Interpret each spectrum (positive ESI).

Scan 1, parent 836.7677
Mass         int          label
537.488      18           C34H65O4+
549.485      9            C35H65O4+
551.502      10           C35H67O4+
563.503      46           C36H67O4+
565.517      11           C36H69O4+
577.520      19           C37H69O4+
591.534      3            C38H71O4+
836.771      100          C52H102NO6+ (precursor)
Result: triacylglycerol; TG 49:1; C52H98O6; [M+NH4]+. Only the total of carbons and double bonds is known. Elutes at 629 s.

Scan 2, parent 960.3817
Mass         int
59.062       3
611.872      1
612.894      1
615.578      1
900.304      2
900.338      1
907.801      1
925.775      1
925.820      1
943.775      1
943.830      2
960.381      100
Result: Unknown. Elutes at 630 s.

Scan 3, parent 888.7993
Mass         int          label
575.505      12           C37H67O4+
577.518      2            C37H69O4+
589.519      44           C38H69O4+
591.535      16           C38H71O4+
601.519      13           C39H69O4+
603.535      20           C39H71O4+
615.537      9            C40H71O4+
617.553      8            C40H73O4+
871.779      5            C56H103O6+ (loss of NH3)
888.800      100          C56H106NO6+ (precursor)
Result: Level 3: TG 53:3 | C56H102O6 | [M+NH4]+. Only the total of carbons and double bonds is known. Elutes at 632 s.

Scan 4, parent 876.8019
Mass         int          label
265.253      7            C18H33O+
575.503      19           C37H67O4+
577.517      100          C37H69O4+
578.530      16
578.906      5
579.096      7
579.458      5            C35H63O6+
603.532      82           C39H71O4+
605.544      19
859.774      19           C55H103O6+ (loss of NH3)
874.002      5
876.799      60           C55H106NO6+ (precursor)
Result: [M+NH4]+ of TG 52:2, C55H102O6 (rule-based lipid annotation). Only the total of carbons and double bonds is known. Elutes at 635 s.

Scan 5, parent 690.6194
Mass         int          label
312.328      15           C20H42NO+
340.358      18           C22H46NO+
369.352      100          C27H45+
690.620      27           C47H80NO2+ (precursor)
Result: Fragments are those of a cholesteryl ester. Mass fits CE 20:4, C47H76O2, as [M+NH4]+. Elutes at 637 s.

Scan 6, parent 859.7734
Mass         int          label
184.073      2
575.510      2
577.516      39           C37H69O4+
579.548      2
603.532      22           C39H71O4+
841.747      2
859.776      100          C55H103O6+ (precursor)
Result: C55H103O6+; most likely C55H102O6 as [M+H]+. No structure assigned. Class: Glycerolipids. Elutes at 637 s.

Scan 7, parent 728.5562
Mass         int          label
339.290      59           C21H39O3+
390.278      32
728.560      100          C41H79NO7P+ (precursor)
Result: C41H79NO7P+; most likely C41H78NO7P as [M+H]+. No structure assigned. Class: Glycerophospholipids. Elutes at 642 s.

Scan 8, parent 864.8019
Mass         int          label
549.489      3            C35H65O4+
551.502      6            C35H67O4+
563.504      5            C36H67O4+
565.520      21           C36H69O4+
577.518      23           C37H69O4+
579.538      3            C37H71O4+
591.533      35           C38H71O4+
593.548      4            C38H73O4+
605.554      3            C39H73O4+
864.799      100          C54H106NO6+ (precursor)
Result: Lipid: TG 51:1 (C54H102O6, [M+NH4]+). Sum composition; the individual chains are not resolved. Elutes at 643 s.

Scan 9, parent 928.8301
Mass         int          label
577.516      4            C37H69O4+
579.534      5            C37H71O4+
599.506      1            C39H67O4+
601.519      9            C39H69O4+
603.536      8            C39H71O4+
605.551      6            C39H73O4+
627.535      8            C41H71O4+
629.551      22           C41H73O4+
631.566      9            C41H75O4+
655.566      8            C43H75O4+
893.791      1            C59H105O5+ (loss of H2O + NH3)
911.805      11           C59H107O6+ (loss of NH3)
928.833      100          C59H110NO6+ (precursor)
Result: triacylglycerol; TG 56:4; C59H106O6; [M+NH4]+. Elutes at 643 s.

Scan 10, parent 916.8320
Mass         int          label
601.518      6            C39H69O4+
603.532      26           C39H71O4+
615.539      2
617.549      46           C40H73O4+
619.565      8            C40H75O4+
899.807      3            C58H107O6+ (loss of NH3)
916.832      100          C58H110NO6+ (precursor)
Result: [M+NH4]+ of TG 55:3, C58H106O6 (rule-based lipid annotation). Sum composition; the individual chains are not resolved. Elutes at 646 s.

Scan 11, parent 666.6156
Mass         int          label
338.377      5            C23H48N+
369.351      83           C27H45+
549.582      4
564.647      17
565.646      100
590.663      8
605.638      19
608.652      15
610.675      7
648.632      13
666.620      34           C45H80NO2+ (precursor)
Result: cholesteryl ester; CE 18:2; C45H76O2; [M+NH4]+. Elutes at 648 s.

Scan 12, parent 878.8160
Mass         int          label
551.503      8            C35H67O4+
577.518      85           C37H69O4+
579.534      73           C37H71O4+
605.550      86           C39H73O4+
607.565      4            C39H75O4+
878.816      100          C55H108NO6+ (precursor)
Result: Lipid: TG 52:1 (C55H104O6, [M+NH4]+). Elutes at 648 s.

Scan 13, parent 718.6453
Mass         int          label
340.357      46           C22H46NO+
369.352      100          C27H45+
577.515      5
603.534      7
718.649      41           C49H84NO2+ (precursor)
Result: The ion is C49H84NO2+. Class: Steroids and steroid derivatives. Elutes at 652 s.

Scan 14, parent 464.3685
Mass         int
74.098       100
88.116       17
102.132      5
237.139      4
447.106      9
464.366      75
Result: No annotation. Elutes at 656 s.

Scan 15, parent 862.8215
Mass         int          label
537.533      2
561.523      6            C37H69O3+
563.540      52
565.558      22           C37H73O3+
575.505      7
577.527      8
589.554      56           C39H73O3+
591.569      18           C39H75O3+
603.534      5
677.640      3
775.839      3
845.794      14
862.815      100          C55H108NO5+ (precursor)
Result: Level 3: C55H104O5 | [M+NH4]+ | TG O-52:2 or isomer. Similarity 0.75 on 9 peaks. Elutes at 658 s.

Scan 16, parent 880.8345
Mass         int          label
551.485      3
551.515      3
578.520      2
579.534      35           C37H71O4+
580.530      3            C36H70NO4+
581.527      3
581.566      3
593.554      10           C38H73O4+
593.658      2            C41H85O+
597.486      3
606.558      3
607.564      24           C39H75O4+
625.519      2
635.598      5            C41H79O4+
880.832      100          C55H110NO6+ (precursor)
Result: triacylglycerol; TG 52:0; C55H106O6; [M+NH4]+. Elutes at 663 s.

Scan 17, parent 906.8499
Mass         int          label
521.456      1            C33H61O4+
549.485      2            C35H65O4+
577.518      12           C37H69O4+
579.531      3            C37H71O4+
593.686      1
605.549      25           C39H73O4+
607.564      20           C39H75O4+
633.578      17           C41H77O4+
635.593      5            C41H79O4+
661.610      2            C43H81O4+
906.846      100          C57H112NO6+ (precursor)
Result: Lipid: TG 54:1 (C57H108O6, [M+NH4]+). Elutes at 663 s.

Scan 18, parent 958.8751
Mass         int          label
289.253      1            C20H33O+
573.487      2            C37H65O4+
575.498      2
593.683      1
601.518      10           C39H69O4+
603.530      3
629.550      5            C41H73O4+
631.567      3            C41H75O4+
635.585      3
635.614      1
657.583      6            C43H77O4+
659.592      17
661.614      11           C43H81O4+
685.612      3            C45H81O4+
687.632      3            C45H83O4+
900.790      1
900.825      1
940.930      1
941.854      4            C61H113O6+ (loss of NH3)
958.879      100          C61H116NO6+ (precursor)
Result: triacylglycerol; TG 58:3; C61H112O6; [M+NH4]+. Elutes at 665 s.

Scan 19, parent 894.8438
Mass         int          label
579.534      27           C37H71O4+
607.566      50           C39H75O4+
621.588      2
835.629      3
894.844      100          C56H112NO6+ (precursor)
Result: Level 3: TG 53:0 | C56H108O6 | [M+NH4]+. Sum composition; the individual chains are not resolved. Elutes at 669 s.

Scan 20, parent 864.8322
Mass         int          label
563.538      19           C37H71O3+
565.556      32           C37H73O3+
577.517      9
579.532      6            C37H71O4+
591.571      73           C39H75O3+
593.586      15           C39H77O3+
605.554      5
619.600      6            C41H79O3+
847.817      13           C55H107O5+ (loss of NH3)
864.832      100          C55H110NO5+ (precursor)
Result: Best ion formula, uncertain: C55H110NO5+. Elutes at 671 s.

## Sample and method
Organism: Mus musculus
Sample: strain: C57BL/6; material: dorsal root ganglia; time: 24 weeks of age; treatment: control diet
Study: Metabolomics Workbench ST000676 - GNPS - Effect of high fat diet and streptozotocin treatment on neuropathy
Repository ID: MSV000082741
